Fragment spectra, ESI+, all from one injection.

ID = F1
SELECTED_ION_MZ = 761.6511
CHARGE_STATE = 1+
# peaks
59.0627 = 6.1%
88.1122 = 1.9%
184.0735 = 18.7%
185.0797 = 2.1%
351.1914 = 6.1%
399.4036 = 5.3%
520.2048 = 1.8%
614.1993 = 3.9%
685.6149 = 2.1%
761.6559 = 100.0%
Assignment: SM 38:0;O2, C43H89N2O6P, [M+H]+; sphingomyelin by its class-specific fragments. RT 9.4 min.
Peak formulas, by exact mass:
  88.1122: C5H14N+
  184.0735: C5H15NO4P+
  761.6559: precursor

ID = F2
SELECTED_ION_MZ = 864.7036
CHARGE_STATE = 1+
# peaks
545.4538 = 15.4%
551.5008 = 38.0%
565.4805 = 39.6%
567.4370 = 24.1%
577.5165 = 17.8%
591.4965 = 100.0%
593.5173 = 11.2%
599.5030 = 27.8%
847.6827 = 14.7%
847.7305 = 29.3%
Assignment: [M+NH4]+ of TG 52:8, C55H90O6 (rule-based lipid annotation). Sum composition; the individual chains are not resolved. RT 9.5 min.
Peak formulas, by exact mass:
  591.4965: C37H67O5+
  593.5173: C37H69O5+
  599.5030: C39H67O4+
  847.6827: C55H91O6+ (NH3 lost)

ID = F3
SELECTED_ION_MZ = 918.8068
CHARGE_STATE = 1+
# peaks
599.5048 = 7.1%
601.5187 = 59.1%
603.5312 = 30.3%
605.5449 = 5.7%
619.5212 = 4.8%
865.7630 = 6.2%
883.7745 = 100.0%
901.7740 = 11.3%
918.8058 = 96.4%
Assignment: [M+NH4]+ of C57H104O7. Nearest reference: TG 54:3;O; the fit is partial. (triacylglycerol). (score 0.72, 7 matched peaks). RT 9.5 min.
Peak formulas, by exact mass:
  601.5187: C39H69O4+
  883.7745: C57H103O6+ (H2O + NH3 lost)
  918.8058: precursor

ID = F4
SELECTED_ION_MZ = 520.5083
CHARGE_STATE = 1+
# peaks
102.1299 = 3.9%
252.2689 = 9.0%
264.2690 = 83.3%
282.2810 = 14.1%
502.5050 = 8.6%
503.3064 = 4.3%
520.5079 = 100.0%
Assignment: ceramide; Cer 18:1;O2/16:0; C34H67NO3; [M+H-H2O]+. Double-bond positions are not determined. RT 9.5 min.
Peak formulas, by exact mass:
  252.2689: C17H34N+
  264.2690: C18H34N+
  282.2810: C18H36NO+
  520.5079: precursor

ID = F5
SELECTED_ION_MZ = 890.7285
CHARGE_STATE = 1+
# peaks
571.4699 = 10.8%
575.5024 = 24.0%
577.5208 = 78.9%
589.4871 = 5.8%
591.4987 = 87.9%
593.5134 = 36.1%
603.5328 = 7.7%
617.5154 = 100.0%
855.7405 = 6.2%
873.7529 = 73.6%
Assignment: Tentative composition C57H96NO6+. RT 9.6 min.
Peak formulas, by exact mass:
  575.5024: C37H67O4+
  577.5208: C37H69O4+
  591.4987: C37H67O5+
  593.5134: C37H69O5+
  603.5328: C39H71O4+
  617.5154: C39H69O5+

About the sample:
Organism or sample type: Rattus norvegicus
Time: 52 weeks of diet
Material: plasma
Feeding state: Fed
Treatment: caloric restriction 40%
Genotype: low capacity runner
Method: reversed phase LC-QTOF
Dataset: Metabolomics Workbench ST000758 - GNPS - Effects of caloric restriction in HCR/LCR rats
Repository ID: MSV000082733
